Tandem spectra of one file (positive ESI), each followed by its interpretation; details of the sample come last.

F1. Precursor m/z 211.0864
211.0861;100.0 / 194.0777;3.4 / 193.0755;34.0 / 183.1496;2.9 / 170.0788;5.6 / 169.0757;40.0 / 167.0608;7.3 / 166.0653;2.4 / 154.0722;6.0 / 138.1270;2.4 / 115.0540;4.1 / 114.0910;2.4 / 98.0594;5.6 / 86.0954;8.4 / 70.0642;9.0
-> C13H10N2O, seen as [M+H]+; assigned to 1-acetyl beta carboline, CC(=O)c1nccc2c1[nH]c1ccccc12. RT 472 s.
Structure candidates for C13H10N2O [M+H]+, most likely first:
1-acetyl beta carboline, CC(=O)c1nccc2c1[nH]c1ccccc12 0.93
other 0.07
Annotated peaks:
115.0540 C9H7+
166.0653 C12H8N+
167.0608 C11H7N2+
169.0757 C11H9N2+
193.0755 C13H9N2+
211.0861 C13H11N2O+ (precursor)

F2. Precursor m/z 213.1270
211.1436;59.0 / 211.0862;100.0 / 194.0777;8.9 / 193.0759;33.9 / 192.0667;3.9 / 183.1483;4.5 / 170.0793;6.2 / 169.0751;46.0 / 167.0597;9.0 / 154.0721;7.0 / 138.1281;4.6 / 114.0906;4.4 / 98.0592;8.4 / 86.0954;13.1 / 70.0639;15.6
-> Unassigned. RT 474 s.

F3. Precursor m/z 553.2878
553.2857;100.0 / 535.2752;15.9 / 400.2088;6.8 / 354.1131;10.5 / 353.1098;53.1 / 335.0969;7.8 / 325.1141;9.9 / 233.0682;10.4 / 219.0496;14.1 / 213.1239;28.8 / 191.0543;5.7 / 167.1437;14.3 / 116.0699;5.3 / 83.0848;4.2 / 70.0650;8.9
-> Ion C29H42N2NaO7+; neutral C29H42N2O7, RDBE 10; structure open. RT 474 s.
Annotated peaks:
70.0650 C4H8N+
83.0848 C6H11+
116.0699 C5H10NO2+
167.1437 C11H19O+
191.0543 C7H11O6+
219.0496 C8H11O7+
233.0682 C13H10N2NaO+
325.1141 C16H18N2NaO4+
335.0969 C14H18NNaO7+•
353.1098 C17H18N2NaO5+
400.2088 C21H31NNaO5+
535.2752 C29H40N2NaO6+
553.2857 C29H42N2NaO7+ (precursor)

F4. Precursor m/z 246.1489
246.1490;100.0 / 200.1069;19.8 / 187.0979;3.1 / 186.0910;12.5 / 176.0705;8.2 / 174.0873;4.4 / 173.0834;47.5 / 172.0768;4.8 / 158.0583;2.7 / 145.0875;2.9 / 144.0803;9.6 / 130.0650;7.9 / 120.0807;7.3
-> Likely formula C15H19NO2 ([M+H]+, ion C15H20NO2+). RT 485 s.
Annotated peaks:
120.0807 C8H10N+
130.0650 C9H8N+
144.0803 C10H10N+
173.0834 C11H11NO+•
176.0705 C10H10NO2+
186.0910 C12H12NO+
200.1069 C13H14NO+
246.1490 C15H20NO2+ (precursor)

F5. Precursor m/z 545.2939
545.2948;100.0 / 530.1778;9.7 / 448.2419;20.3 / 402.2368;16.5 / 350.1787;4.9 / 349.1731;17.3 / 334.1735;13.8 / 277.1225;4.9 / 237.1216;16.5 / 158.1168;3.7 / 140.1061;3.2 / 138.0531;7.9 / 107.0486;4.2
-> Likely formula C26H42N4O7 ([M+Na]+, ion C26H42N4NaO7+). RT 496 s.
Annotated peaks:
107.0486 C7H7O+
138.0531 C5H9NNaO2+
140.1061 C8H14NO+
158.1168 C8H16NO2+
277.1225 C19H17O2+
334.1735 C15H25N3NaO4+
349.1731 C16H26N2NaO5+
545.2948 C26H42N4NaO7+ (precursor)

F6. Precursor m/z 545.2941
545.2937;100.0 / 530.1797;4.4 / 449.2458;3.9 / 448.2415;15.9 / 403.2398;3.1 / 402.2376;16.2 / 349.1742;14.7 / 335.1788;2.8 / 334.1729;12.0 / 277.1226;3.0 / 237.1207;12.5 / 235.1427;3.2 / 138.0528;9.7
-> Likely formula C26H42N4O7 ([M+Na]+, ion C26H42N4NaO7+). RT 498 s.
Annotated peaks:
138.0528 C5H9NNaO2+
235.1427 C13H19N2O2+
237.1207 C10H18N2NaO3+
277.1226 C19H17O2+
334.1729 C15H25N3NaO4+
402.2376 C22H32N3O4+
545.2937 C26H42N4NaO7+ (precursor)

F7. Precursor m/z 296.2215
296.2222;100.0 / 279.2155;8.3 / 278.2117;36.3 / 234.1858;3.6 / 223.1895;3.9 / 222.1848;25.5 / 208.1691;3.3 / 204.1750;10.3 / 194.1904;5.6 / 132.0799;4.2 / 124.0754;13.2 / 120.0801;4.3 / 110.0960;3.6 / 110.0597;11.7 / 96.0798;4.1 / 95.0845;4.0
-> Composition C17H30NO3+; not identified further. RT 499 s.
Annotated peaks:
95.0845 C7H11+
96.0798 C6H10N+
110.0597 C6H8NO+
110.0960 C7H12N+
120.0801 C8H10N+
124.0754 C7H10NO+
132.0799 C9H10N+
194.1904 C13H24N+
204.1750 C14H22N+
208.1691 C13H22NO+
222.1848 C14H24NO+
234.1858 C15H24NO+
278.2117 C17H28NO2+
296.2222 C17H30NO3+ (precursor)

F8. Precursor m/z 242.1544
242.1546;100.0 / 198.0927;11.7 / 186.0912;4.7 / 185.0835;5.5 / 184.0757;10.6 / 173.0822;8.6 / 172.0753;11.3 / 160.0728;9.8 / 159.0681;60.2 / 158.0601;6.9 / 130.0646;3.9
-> Composition C16H20NO+; not identified further. RT 511 s.
Annotated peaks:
130.0646 C9H8N+
158.0601 C10H8NO+
159.0681 C10H9NO+•
172.0753 C11H10NO+
173.0822 C11H11NO+•
184.0757 C12H10NO+
186.0912 C12H12NO+
242.1546 C16H20NO+ (precursor)

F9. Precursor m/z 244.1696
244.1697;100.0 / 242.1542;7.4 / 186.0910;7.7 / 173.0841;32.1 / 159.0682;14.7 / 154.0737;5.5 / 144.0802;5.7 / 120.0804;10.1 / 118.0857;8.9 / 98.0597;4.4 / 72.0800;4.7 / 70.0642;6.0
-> Likely formula C16H21NO ([M+H]+, ion C16H22NO+). RT 526 s.
Structure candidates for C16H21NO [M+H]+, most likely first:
2-hexyl-1-methylquinolin-4-one, CCCCCCc1cc(=O)c2ccccc2n1C 0.24
3-hexyl-2-methyl-1H-quinolin-4-one, CCCCCCc1c(C)[nH]c2ccccc2c1=O 0.09
HHQ, CCCCCCCc1cc(=O)c2ccccc2[nH]1 0.07
other 0.60
Annotated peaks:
70.0642 C4H8N+
72.0800 C4H10N+
98.0597 C5H8NO+
120.0804 C8H10N+
144.0802 C10H10N+
159.0682 C10H9NO+•
173.0841 C11H11NO+•
186.0910 C12H12NO+
244.1697 C16H22NO+ (precursor)

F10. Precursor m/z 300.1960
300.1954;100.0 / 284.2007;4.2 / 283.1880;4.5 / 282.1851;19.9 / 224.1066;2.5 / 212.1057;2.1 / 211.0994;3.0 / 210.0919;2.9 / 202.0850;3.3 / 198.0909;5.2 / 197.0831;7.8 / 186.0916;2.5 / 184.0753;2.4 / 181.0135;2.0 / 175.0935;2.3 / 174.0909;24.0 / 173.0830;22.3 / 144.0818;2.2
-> Likely formula C19H25NO2 ([M+H]+, ion C19H26NO2+). Likely class: Quinolines and derivatives. RT 528 s.
Structure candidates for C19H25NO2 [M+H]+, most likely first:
CCCCCCC=CCc1c(C)c(O)c2ccccc2[n+]1[O-] 0.15
2-[(E)-1-hydroxynon-2-enyl]-3-methyl-1H-quinolin-4-one, CCCCCCC=CC(O)c1[nH]c2ccccc2c(=O)c1C 0.06
CCCCCCC1OC1Cc1[nH]c2ccccc2c(=O)c1C (in silico) 0.03
CCCCCCCC(=O)Cc1[nH]c2ccccc2c(=O)c1C (in silico) 0.03
other 0.73
Annotated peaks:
173.0830 C11H11NO+•
174.0909 C11H12NO+
184.0753 C12H10NO+
186.0916 C12H12NO+
197.0831 C13H11NO+•
198.0909 C13H12NO+
202.0850 C12H12NO2+
211.0994 C14H13NO+•
212.1057 C14H14NO+
282.1851 C19H24NO+
300.1954 C19H26NO2+ (precursor)

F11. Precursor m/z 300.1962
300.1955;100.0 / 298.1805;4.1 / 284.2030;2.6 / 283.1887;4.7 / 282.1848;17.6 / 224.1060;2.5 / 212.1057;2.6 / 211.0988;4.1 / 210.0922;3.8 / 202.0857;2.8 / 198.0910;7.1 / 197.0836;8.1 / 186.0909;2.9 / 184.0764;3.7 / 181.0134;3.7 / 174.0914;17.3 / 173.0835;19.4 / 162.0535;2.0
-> Likely formula C19H25NO2 ([M+H]+, ion C19H26NO2+). RT 530 s.
Structure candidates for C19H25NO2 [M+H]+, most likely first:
CCCCCCC=CCc1c(C)c(O)c2ccccc2[n+]1[O-] 0.15
2-[(E)-1-hydroxynon-2-enyl]-3-methyl-1H-quinolin-4-one, CCCCCCC=CC(O)c1[nH]c2ccccc2c(=O)c1C 0.06
CCCCCCC1OC1Cc1[nH]c2ccccc2c(=O)c1C (in silico) 0.03
CCCCCCCC(=O)Cc1[nH]c2ccccc2c(=O)c1C (in silico) 0.03
other 0.73
Annotated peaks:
173.0835 C11H11NO+•
174.0914 C11H12NO+
186.0909 C12H12NO+
197.0836 C13H11NO+•
198.0910 C13H12NO+
202.0857 C12H12NO2+
211.0988 C14H13NO+•
212.1057 C14H14NO+
282.1848 C19H24NO+
300.1955 C19H26NO2+ (precursor)

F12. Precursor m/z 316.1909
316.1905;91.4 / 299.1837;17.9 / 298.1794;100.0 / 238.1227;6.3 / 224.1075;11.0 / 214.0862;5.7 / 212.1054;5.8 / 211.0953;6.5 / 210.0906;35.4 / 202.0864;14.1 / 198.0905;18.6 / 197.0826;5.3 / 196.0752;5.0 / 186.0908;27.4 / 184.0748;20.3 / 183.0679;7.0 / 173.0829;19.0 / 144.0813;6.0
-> Likely formula C19H25NO3 ([M+H]+, ion C19H26NO3+). RT 530 s.
Annotated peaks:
144.0813 C10H10N+
173.0829 C11H11NO+•
184.0748 C12H10NO+
186.0908 C12H12NO+
198.0905 C13H12NO+
202.0864 C12H12NO2+
214.0862 C13H12NO2+
238.1227 C16H16NO+
298.1794 C19H24NO2+
316.1905 C19H26NO3+ (precursor)

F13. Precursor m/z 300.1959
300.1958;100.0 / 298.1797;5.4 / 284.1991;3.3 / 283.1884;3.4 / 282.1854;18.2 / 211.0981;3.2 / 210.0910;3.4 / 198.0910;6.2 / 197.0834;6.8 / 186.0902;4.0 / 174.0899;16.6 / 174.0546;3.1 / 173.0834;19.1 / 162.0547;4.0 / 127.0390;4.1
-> Likely formula C19H25NO2 ([M+H]+, ion C19H26NO2+). Likely class: Quinolines and derivatives. RT 532 s.
Structure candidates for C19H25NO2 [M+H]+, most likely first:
CCCCCCC=CCc1c(C)c(O)c2ccccc2[n+]1[O-] 0.15
2-[(E)-1-hydroxynon-2-enyl]-3-methyl-1H-quinolin-4-one, CCCCCCC=CC(O)c1[nH]c2ccccc2c(=O)c1C 0.06
CCCCCCC1OC1Cc1[nH]c2ccccc2c(=O)c1C (in silico) 0.03
CCCCCCCC(=O)Cc1[nH]c2ccccc2c(=O)c1C (in silico) 0.03
other 0.73
Annotated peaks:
162.0547 C9H8NO2+
173.0834 C11H11NO+•
174.0546 C10H8NO2+
186.0902 C12H12NO+
197.0834 C13H11NO+•
198.0910 C13H12NO+
211.0981 C14H13NO+•
282.1854 C19H24NO+
300.1958 C19H26NO2+ (precursor)

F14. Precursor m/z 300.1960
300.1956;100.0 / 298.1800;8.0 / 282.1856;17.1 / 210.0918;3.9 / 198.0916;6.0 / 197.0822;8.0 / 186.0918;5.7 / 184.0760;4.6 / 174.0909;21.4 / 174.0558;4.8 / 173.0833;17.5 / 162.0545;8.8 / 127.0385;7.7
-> Likely formula C19H25NO2 ([M+H]+, ion C19H26NO2+). RT 533 s.
Structure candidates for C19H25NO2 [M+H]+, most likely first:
1-hydroxy-3-methyl-2-[(E)-non-2-enyl]quinolin-4-one, CCCCCCC=CCc1c(C)c(=O)c2ccccc2n1O 0.28
2-[(E)-1-hydroxynon-2-enyl]-3-methyl-1H-quinolin-4-one, CCCCCCC=CC(O)c1[nH]c2ccccc2c(=O)c1C 0.07
other 0.65
Annotated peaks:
162.0545 C9H8NO2+
173.0833 C11H11NO+•
174.0909 C11H12NO+
184.0760 C12H10NO+
186.0918 C12H12NO+
197.0822 C13H11NO+•
198.0916 C13H12NO+
282.1856 C19H24NO+
300.1956 C19H26NO2+ (precursor)

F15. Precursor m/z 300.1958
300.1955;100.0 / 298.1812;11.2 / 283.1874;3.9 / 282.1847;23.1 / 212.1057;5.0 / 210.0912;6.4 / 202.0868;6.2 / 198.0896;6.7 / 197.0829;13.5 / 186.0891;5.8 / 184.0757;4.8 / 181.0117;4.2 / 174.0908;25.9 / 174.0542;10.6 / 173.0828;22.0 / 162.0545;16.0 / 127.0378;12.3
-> Likely formula C19H25NO2 ([M+H]+, ion C19H26NO2+). RT 534 s.
Structure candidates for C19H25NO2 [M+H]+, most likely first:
1-hydroxy-3-methyl-2-[(E)-non-2-enyl]quinolin-4-one, CCCCCCC=CCc1c(C)c(=O)c2ccccc2n1O 0.28
2-[(E)-1-hydroxynon-2-enyl]-3-methyl-1H-quinolin-4-one, CCCCCCC=CC(O)c1[nH]c2ccccc2c(=O)c1C 0.07
other 0.65
Annotated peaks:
162.0545 C9H8NO2+
173.0828 C11H11NO+•
174.0542 C10H8NO2+
174.0908 C11H12NO+
184.0757 C12H10NO+
197.0829 C13H11NO+•
202.0868 C12H12NO2+
212.1057 C14H14NO+
282.1847 C19H24NO+
300.1955 C19H26NO2+ (precursor)

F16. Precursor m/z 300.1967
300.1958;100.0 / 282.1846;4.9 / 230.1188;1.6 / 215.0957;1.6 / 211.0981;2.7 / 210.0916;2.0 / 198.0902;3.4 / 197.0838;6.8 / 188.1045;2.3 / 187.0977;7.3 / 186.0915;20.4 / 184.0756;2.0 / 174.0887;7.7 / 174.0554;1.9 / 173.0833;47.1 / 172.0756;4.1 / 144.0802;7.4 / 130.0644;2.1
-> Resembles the [M+H]+ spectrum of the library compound (CCCCCCCCCc1c(C)c(O)c2ccccc2[n+]1[O-], m/z 302.2115); the precursor differs by -H2. 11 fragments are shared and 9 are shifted. That gives C19H25NO2 ([M+H]+). Most simply two fewer hydrogens (one more ring or double bond), position undetermined. The link is tentative. RT 542 s.
Annotated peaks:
130.0644 C9H8N+
144.0802 C10H10N+
172.0756 C11H10NO+
173.0833 C11H11NO+•
174.0554 C10H8NO2+
184.0756 C12H10NO+
186.0915 C12H12NO+
197.0838 C13H11NO+•
198.0902 C13H12NO+
282.1846 C19H24NO+
300.1958 C19H26NO2+ (precursor)

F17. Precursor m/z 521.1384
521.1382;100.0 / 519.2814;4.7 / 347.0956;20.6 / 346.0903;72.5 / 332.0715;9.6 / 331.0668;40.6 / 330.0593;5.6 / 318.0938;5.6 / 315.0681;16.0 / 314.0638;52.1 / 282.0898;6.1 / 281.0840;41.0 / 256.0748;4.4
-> Unknown. RT 543 s.

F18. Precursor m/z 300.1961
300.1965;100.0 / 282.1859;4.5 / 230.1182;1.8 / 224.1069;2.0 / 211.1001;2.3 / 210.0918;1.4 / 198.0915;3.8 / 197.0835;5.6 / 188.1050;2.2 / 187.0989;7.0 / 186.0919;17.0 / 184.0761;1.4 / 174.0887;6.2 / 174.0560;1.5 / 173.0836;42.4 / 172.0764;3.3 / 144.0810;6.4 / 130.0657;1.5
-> Likely formula C19H25NO2 ([M+H]+, ion C19H26NO2+). Likely class: Quinolines and derivatives. RT 544 s.
Structure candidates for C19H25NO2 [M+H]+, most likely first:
1-hydroxy-3-methyl-2-[(E)-non-2-enyl]quinolin-4-one, CCCCCCC=CCc1c(C)c(=O)c2ccccc2n1O 0.44
2-[(E)-1-hydroxynon-2-enyl]-3-methyl-1H-quinolin-4-one, CCCCCCC=CC(O)c1[nH]c2ccccc2c(=O)c1C 0.05
other 0.51
Annotated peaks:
144.0810 C10H10N+
173.0836 C11H11NO+•
186.0919 C12H12NO+
187.0989 C12H13NO+•
197.0835 C13H11NO+•
198.0915 C13H12NO+
282.1859 C19H24NO+
300.1965 C19H26NO2+ (precursor)

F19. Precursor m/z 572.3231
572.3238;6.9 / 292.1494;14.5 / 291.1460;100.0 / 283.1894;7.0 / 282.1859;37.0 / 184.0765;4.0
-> No annotation. RT 544 s.

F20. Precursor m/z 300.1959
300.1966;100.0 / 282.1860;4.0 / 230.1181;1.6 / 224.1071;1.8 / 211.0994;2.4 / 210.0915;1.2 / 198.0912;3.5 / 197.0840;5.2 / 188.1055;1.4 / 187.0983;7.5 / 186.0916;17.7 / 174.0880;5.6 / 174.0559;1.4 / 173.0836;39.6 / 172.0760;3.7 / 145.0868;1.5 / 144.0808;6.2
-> Likely formula C19H25NO2 ([M+H]+, ion C19H26NO2+). RT 545 s.
Structure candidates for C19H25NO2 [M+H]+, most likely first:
1-hydroxy-3-methyl-2-[(E)-non-2-enyl]quinolin-4-one, CCCCCCC=CCc1c(C)c(=O)c2ccccc2n1O 0.44
2-[(E)-1-hydroxynon-2-enyl]-3-methyl-1H-quinolin-4-one, CCCCCCC=CC(O)c1[nH]c2ccccc2c(=O)c1C 0.05
other 0.51
Annotated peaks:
144.0808 C10H10N+
172.0760 C11H10NO+
173.0836 C11H11NO+•
186.0916 C12H12NO+
187.0983 C12H13NO+•
197.0840 C13H11NO+•
198.0912 C13H12NO+
230.1181 C14H16NO2+
300.1966 C19H26NO2+ (precursor)

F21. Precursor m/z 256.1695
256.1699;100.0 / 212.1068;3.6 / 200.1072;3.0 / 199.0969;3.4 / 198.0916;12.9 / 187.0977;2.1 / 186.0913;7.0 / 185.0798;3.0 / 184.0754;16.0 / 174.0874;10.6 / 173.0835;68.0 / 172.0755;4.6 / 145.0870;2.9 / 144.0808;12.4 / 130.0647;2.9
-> Composition C17H22NO+; not identified further. RT 551 s.
Annotated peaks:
130.0647 C9H8N+
144.0808 C10H10N+
172.0755 C11H10NO+
173.0835 C11H11NO+•
184.0754 C12H10NO+
186.0913 C12H12NO+
198.0916 C13H12NO+
200.1072 C13H14NO+
212.1068 C14H14NO+
256.1699 C17H22NO+ (precursor)

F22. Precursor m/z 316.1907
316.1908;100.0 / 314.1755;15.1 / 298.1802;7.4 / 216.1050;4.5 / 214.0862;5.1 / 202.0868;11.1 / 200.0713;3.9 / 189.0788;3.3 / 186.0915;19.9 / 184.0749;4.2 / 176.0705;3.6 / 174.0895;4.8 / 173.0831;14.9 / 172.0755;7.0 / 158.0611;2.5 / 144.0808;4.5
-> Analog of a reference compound (CCCCCCCCCc1c(C)c(O)c2ccccc2[n+]1[O-]); mass difference +13.9793, +O -H2. (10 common, 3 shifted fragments) So [M+H]+ of C19H25NO3. The scaffold is a hypothesis. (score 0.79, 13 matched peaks). RT 551 s.
Annotated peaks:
144.0808 C10H10N+
172.0755 C11H10NO+
173.0831 C11H11NO+•
176.0705 C10H10NO2+
184.0749 C12H10NO+
186.0915 C12H12NO+
189.0788 C11H11NO2+•
202.0868 C12H12NO2+
214.0862 C13H12NO2+
298.1802 C19H24NO2+
316.1908 C19H26NO3+ (precursor)

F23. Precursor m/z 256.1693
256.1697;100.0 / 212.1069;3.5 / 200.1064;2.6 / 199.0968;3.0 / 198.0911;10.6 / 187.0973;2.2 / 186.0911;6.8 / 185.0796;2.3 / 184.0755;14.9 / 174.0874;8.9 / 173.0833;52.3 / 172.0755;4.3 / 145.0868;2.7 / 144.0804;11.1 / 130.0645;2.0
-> Composition C17H22NO+; not identified further. Likely class: Quinolines and derivatives. RT 552 s.
Annotated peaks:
144.0804 C10H10N+
172.0755 C11H10NO+
173.0833 C11H11NO+•
184.0755 C12H10NO+
186.0911 C12H12NO+
198.0911 C13H12NO+
200.1064 C13H14NO+
212.1069 C14H14NO+
256.1697 C17H22NO+ (precursor)

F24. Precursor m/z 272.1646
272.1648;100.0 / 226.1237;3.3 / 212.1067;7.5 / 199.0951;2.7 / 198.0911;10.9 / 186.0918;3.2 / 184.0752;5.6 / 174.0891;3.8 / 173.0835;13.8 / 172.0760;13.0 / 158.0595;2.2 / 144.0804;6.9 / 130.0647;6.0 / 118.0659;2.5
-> HMHQ-N-oxide:db, C17H21NO2, [M+H]+, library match (level 2). SMILES CCCCC=CCc1c(C)c(O)c2ccccc2[n+]1[O-]. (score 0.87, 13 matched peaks). RT 552 s.
Annotated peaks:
118.0659 C8H8N+
130.0647 C9H8N+
144.0804 C10H10N+
158.0595 C10H8NO+
172.0760 C11H10NO+
173.0835 C11H11NO+•
184.0752 C12H10NO+
186.0918 C12H12NO+
198.0911 C13H12NO+
212.1067 C14H14NO+
272.1648 C17H22NO2+ (precursor)

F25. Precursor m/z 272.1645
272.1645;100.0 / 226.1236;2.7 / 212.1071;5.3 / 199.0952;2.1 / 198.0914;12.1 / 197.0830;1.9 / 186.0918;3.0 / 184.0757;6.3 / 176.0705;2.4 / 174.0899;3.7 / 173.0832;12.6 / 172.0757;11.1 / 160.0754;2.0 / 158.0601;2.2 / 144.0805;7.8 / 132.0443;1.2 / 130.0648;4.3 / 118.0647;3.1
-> [M+H]+ of HMHQ-N-oxide:db (C17H21NO2); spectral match. CCCCC=CCc1c(C)c(O)c2ccccc2[n+]1[O-]. RT 554 s.
Annotated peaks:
118.0647 C8H8N+
130.0648 C9H8N+
132.0443 C8H6NO+
144.0805 C10H10N+
158.0601 C10H8NO+
160.0754 C10H10NO+
172.0757 C11H10NO+
173.0832 C11H11NO+•
176.0705 C10H10NO2+ (piece *c1c(C)c(O)c2ccccc2[n+]1[O-])
184.0757 C12H10NO+
186.0918 C12H12NO+
197.0830 C13H11NO+•
198.0914 C13H12NO+
212.1071 C14H14NO+
272.1645 C17H22NO2+ (precursor)

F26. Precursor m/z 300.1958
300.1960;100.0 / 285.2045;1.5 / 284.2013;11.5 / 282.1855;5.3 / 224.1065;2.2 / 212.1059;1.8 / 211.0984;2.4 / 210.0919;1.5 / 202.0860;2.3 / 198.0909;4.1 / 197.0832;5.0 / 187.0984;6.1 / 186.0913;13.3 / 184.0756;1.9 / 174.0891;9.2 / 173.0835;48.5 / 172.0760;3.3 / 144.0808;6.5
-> Likely formula C19H25NO2 ([M+H]+, ion C19H26NO2+). RT 556 s.
Structure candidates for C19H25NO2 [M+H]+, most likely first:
1-hydroxy-3-methyl-2-[(E)-non-2-enyl]quinolin-4-one, CCCCCCC=CCc1c(C)c(=O)c2ccccc2n1O 0.44
2-[(E)-1-hydroxynon-2-enyl]-3-methyl-1H-quinolin-4-one, CCCCCCC=CC(O)c1[nH]c2ccccc2c(=O)c1C 0.05
other 0.51
Annotated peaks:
144.0808 C10H10N+
172.0760 C11H10NO+
173.0835 C11H11NO+•
186.0913 C12H12NO+
187.0984 C12H13NO+•
197.0832 C13H11NO+•
198.0909 C13H12NO+
202.0860 C12H12NO2+
282.1855 C19H24NO+
300.1960 C19H26NO2+ (precursor)

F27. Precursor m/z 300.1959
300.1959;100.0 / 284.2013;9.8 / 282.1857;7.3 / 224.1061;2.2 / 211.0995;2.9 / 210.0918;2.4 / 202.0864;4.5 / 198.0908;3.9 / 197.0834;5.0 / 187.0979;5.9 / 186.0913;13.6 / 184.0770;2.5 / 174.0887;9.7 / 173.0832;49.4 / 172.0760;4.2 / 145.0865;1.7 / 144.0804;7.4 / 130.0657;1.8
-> Likely formula C19H25NO2 ([M+H]+, ion C19H26NO2+). RT 558 s.
Structure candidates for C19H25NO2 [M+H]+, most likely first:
1-hydroxy-3-methyl-2-[(E)-non-2-enyl]quinolin-4-one, CCCCCCC=CCc1c(C)c(=O)c2ccccc2n1O 0.44
2-[(E)-1-hydroxynon-2-enyl]-3-methyl-1H-quinolin-4-one, CCCCCCC=CC(O)c1[nH]c2ccccc2c(=O)c1C 0.05
other 0.51
Annotated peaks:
144.0804 C10H10N+
172.0760 C11H10NO+
173.0832 C11H11NO+•
186.0913 C12H12NO+
187.0979 C12H13NO+•
197.0834 C13H11NO+•
198.0908 C13H12NO+
202.0864 C12H12NO2+
282.1857 C19H24NO+
300.1959 C19H26NO2+ (precursor)

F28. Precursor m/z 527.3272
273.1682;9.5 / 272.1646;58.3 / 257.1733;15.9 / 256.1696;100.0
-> No annotation. RT 558 s.

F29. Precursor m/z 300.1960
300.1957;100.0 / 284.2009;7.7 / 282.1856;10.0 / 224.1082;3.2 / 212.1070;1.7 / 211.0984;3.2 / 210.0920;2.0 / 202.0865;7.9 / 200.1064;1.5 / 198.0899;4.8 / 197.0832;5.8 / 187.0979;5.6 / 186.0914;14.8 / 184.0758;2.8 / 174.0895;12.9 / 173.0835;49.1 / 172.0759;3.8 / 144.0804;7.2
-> Likely formula C19H25NO2 ([M+H]+, ion C19H26NO2+). RT 559 s.
Structure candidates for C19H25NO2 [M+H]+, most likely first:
1-hydroxy-3-methyl-2-[(E)-non-2-enyl]quinolin-4-one, CCCCCCC=CCc1c(C)c(=O)c2ccccc2n1O 0.44
2-[(E)-1-hydroxynon-2-enyl]-3-methyl-1H-quinolin-4-one, CCCCCCC=CC(O)c1[nH]c2ccccc2c(=O)c1C 0.05
other 0.51
Annotated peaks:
144.0804 C10H10N+
172.0759 C11H10NO+
173.0835 C11H11NO+•
184.0758 C12H10NO+
186.0914 C12H12NO+
187.0979 C12H13NO+•
197.0832 C13H11NO+•
202.0865 C12H12NO2+
282.1856 C19H24NO+
300.1957 C19H26NO2+ (precursor)

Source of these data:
Organism: Burkholderia thailandensis
Instrument: impact II
Material: bacterial culture extract
Tags: microbeMAAST, Burkholderia, Virbrio
MassIVE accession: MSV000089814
